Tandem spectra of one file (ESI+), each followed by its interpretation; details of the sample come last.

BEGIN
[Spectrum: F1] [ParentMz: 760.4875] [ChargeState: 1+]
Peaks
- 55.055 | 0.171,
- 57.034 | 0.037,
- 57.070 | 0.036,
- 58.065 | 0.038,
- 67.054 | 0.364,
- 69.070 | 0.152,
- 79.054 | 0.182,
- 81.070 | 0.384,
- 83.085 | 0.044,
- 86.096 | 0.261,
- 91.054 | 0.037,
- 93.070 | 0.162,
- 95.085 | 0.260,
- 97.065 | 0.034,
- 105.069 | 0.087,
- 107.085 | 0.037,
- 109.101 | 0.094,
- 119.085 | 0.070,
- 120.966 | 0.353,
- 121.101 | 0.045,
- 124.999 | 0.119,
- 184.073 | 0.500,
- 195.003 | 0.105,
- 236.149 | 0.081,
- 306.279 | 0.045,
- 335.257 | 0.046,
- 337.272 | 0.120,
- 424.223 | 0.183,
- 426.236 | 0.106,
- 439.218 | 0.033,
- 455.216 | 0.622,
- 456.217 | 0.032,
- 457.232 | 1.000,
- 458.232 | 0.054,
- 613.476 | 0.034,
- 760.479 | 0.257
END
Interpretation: Peaks explained: 184.073 C5H15NO4P+, 81.070 C6H9+. Formula only (level 4): ion C43H71NO8P+; adduct uncertain. CE 27.5.

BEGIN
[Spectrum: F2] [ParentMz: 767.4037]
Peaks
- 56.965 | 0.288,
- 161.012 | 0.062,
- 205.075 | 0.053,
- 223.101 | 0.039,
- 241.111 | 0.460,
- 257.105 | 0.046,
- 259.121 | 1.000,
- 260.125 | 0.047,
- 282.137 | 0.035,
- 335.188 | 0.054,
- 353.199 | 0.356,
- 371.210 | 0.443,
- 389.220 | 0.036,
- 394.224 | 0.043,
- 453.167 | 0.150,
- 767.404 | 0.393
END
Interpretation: Not annotated. CE 27.5.

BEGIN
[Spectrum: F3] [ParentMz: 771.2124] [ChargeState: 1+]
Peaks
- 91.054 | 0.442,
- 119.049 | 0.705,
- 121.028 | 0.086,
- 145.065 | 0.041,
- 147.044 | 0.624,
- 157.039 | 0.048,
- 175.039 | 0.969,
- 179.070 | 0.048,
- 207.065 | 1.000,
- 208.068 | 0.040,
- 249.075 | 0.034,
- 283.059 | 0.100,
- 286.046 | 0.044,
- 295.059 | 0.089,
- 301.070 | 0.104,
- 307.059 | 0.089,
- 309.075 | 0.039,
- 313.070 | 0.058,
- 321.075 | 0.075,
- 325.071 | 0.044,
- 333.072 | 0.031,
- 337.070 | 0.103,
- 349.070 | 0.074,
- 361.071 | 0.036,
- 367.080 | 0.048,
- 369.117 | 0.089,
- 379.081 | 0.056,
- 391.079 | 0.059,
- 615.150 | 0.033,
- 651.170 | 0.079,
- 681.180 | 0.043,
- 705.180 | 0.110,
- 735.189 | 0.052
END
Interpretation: Composition C37H39O18+; not identified further. CE 27.5.

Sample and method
Organism listed for the study: Triticum aestivum
Instrument: Q Exactive
Study: Reference metabolome of Triticum aestivum, several tissues, redundant spectra removed
